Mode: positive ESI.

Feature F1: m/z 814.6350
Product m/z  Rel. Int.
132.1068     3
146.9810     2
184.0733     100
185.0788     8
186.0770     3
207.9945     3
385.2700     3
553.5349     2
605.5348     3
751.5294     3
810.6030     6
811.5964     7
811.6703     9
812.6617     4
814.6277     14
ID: C46H89NO8P+; most likely C46H88NO8P as [M+H]+. No structure assigned. Estimated probability 0.91. Retention time: 716 s.
Peaks:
  814.6277 = C46H89NO8P+ precursor
  184.0733 = C5H15NO4P+

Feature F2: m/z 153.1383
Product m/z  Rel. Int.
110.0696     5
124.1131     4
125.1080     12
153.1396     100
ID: Ion formula C9H17N2+; adduct and structure open. Estimated probability 1.00. Retention time: 777 s.
Peaks:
  153.1396 = C9H17N2+ precursor
  125.1080 = C7H13N2+ loss of C2H4
  124.1131 = C8H14N+ loss of CH3N

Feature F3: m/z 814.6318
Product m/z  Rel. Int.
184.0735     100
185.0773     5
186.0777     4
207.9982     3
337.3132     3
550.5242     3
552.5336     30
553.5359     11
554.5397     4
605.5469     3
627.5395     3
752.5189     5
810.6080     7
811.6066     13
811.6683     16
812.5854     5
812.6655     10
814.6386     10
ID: [M+H]+ of PC 38:2, C46H88NO8P. Estimated probability 0.90. Retention time: 657 s.
Peaks:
  814.6386 = C46H89NO8P+ precursor
  552.5336 = C35H70NO3+
  184.0735 = C5H15NO4P+

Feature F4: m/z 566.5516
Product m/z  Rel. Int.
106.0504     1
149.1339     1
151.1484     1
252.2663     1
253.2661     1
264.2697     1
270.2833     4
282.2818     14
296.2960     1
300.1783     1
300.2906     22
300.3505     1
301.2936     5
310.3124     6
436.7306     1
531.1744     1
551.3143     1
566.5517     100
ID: Ion formula C36H72NO3+; adduct and structure open. Estimated probability 1.00. Retention time: 645 s.
Peaks:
  566.5517 = C36H72NO3+ precursor
  310.3124 = C20H40NO+
  300.2906 = C18H38NO2+
  296.2960 = C19H38NO+
  282.2818 = C18H36NO+
  264.2697 = C18H34N+
  252.2663 = C17H34N+
  151.1484 = C11H19+
  149.1339 = C11H17+
  106.0504 = C3H8NO3+

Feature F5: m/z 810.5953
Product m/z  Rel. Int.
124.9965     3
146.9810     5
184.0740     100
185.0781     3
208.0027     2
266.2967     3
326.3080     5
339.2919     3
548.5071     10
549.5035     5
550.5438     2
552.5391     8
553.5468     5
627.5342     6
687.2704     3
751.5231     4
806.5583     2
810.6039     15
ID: Ion formula C44H86NNaO8P+; adduct and structure open. Likely class: Glycerophospholipids. This ion alone may not settle the call. Estimated probability 0.97. Retention time: 623 s.
Peaks:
  810.6039 = C44H86NNaO8P+ precursor
  751.5231 = C41H77NaO8P+ loss of C3H9N
  326.3080 = C20H40NO2+
  146.9810 = C2H5NaO4P+

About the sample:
Instrument: maXis
Run details: run type: blank
Project: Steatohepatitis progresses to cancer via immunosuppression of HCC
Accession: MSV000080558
